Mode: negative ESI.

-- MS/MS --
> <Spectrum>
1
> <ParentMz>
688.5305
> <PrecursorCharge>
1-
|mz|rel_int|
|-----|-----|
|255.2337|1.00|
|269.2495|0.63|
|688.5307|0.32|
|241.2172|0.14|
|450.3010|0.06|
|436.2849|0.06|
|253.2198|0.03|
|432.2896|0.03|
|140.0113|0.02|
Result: Likely formula C38H76NO7P ([M-H]-, ion C38H75NO7P-). Likely class: Glycerophospholipids. Observed at 709 s. Collision energy 25.
Fragment ions: m/z 241.2172 C15H29O2- | m/z 255.2337 C16H31O2- | m/z 269.2495 C17H33O2- | m/z 436.2849 C21H43NO6P- | m/z 450.3010 C22H45NO6P- | m/z 688.5307 precursor

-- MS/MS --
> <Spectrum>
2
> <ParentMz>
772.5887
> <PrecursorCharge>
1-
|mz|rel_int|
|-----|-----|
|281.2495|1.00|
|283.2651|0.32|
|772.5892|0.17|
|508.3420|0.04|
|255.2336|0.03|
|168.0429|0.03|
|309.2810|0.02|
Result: Likely formula C43H84NO8P ([M-H]-, ion C43H83NO8P-). Likely class: Glycerophospholipids. Observed at 706 s. Collision energy 25.
Fragment ions: m/z 281.2495 C18H33O2- | m/z 283.2651 C18H35O2- | m/z 508.3420 C25H51NO7P- | m/z 772.5892 precursor
Possible structures for C43H84NO8P [M-H]- (probability): PE-NMe2(18:1(11Z)/18:0), CCCCCCC=CCCCCCCCCCC(=O)OCC(COP(=O)(O)OCCN(C)C)OC(=O)CCCCCCCCCCCCCCCCC 0.07 | CCCCCCCCC=CCCCCCCCC(=O)OC(COC(=O)CCCCCCCCCCCCCCCCC)COP(=O)([O-])OC[N+](C)(C)C 0.04 | other 0.89

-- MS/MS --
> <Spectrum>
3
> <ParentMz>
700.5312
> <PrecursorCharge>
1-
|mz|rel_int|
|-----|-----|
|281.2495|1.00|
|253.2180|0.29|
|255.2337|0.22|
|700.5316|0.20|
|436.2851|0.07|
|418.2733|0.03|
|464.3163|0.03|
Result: Likely formula C39H76NO7P ([M-H]-, ion C39H75NO7P-). Likely class: Glycerophospholipids. Observed at 705 s. Collision energy 25.
Fragment ions: m/z 253.2180 C16H29O2- | m/z 255.2337 C16H31O2- | m/z 281.2495 C18H33O2- | m/z 436.2851 C21H43NO6P- | m/z 700.5316 precursor

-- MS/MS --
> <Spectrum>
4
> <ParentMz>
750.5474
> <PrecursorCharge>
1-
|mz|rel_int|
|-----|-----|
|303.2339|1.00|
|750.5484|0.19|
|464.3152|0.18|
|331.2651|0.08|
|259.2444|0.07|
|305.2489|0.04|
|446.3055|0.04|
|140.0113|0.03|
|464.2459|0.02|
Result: Likely formula C43H78NO7P ([M-H]-, ion C43H77NO7P-). Likely class: Glycerophospholipids. Observed at 708 s. Collision energy 25.
Fragment ions: m/z 259.2444 C19H31- | m/z 303.2339 C20H31O2- | m/z 331.2651 C22H35O2- | m/z 464.3152 C23H47NO6P- | m/z 750.5484 precursor

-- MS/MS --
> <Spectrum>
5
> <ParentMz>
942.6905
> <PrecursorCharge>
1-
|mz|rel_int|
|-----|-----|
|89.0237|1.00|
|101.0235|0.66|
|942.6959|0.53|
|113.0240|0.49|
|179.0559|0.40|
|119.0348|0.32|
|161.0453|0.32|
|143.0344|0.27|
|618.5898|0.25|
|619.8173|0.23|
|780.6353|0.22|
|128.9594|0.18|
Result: Likely formula C52H97NO13 ([M-H]-, ion C52H96NO13-). Likely class: Sphingolipids. Observed at 709 s. Collision energy 25.
Fragment ions: m/z 89.0237 C3H5O3- | m/z 113.0240 C5H5O3- | m/z 119.0348 C4H7O4- | m/z 143.0344 C6H7O4- | m/z 161.0453 C6H9O5- | m/z 179.0559 C6H11O6- | m/z 942.6959 precursor

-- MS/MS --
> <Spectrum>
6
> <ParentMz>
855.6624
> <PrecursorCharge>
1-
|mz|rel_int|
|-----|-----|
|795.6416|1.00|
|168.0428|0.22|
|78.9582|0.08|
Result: Likely formula C47H91N2O6P ([M+HCOO]-, ion C48H92N2O8P-). Likely class: Sphingolipids. Observed at 709 s. Collision energy 25.
Fragment ions: m/z 168.0428 C4H11NO4P- | m/z 795.6416 C46H88N2O6P- loss of C2H4O2

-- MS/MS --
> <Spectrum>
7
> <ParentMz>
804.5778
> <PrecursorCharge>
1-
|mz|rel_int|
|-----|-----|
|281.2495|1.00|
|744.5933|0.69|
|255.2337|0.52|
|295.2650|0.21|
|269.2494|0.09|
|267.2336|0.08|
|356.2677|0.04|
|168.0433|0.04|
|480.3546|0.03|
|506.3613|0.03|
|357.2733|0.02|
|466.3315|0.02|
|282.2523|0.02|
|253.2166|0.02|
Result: [M+HCOO]- of PC 34:1, C42H82NO8P. Observed at 708 s. Collision energy 25.
Fragment ions: m/z 255.2337 C16H31O2- | m/z 267.2336 C17H31O2- | m/z 269.2494 C17H33O2- | m/z 281.2495 C18H33O2- | m/z 295.2650 C19H35O2-

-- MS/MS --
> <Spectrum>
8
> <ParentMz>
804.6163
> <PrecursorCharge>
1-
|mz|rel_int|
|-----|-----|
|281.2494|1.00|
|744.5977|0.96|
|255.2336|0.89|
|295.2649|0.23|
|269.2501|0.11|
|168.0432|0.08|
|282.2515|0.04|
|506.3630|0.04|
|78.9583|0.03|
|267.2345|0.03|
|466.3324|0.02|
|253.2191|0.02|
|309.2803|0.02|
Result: Likely formula C43H86NO7P ([M+HCOO]-, ion C44H87NO9P-). Likely class: Glycerophospholipids. Observed at 706 s. Collision energy 25.
Fragment ions: m/z 168.0432 C4H11NO4P- | m/z 255.2336 C16H31O2- | m/z 269.2501 C17H33O2- | m/z 281.2494 C18H33O2- | m/z 295.2649 C19H35O2-

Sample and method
Species: Homo sapiens
Instrument: ABI Sciex 6600 TripleTOF
Strain: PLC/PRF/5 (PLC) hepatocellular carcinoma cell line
Genotype: wild type
Material: Cultured cells
Sample: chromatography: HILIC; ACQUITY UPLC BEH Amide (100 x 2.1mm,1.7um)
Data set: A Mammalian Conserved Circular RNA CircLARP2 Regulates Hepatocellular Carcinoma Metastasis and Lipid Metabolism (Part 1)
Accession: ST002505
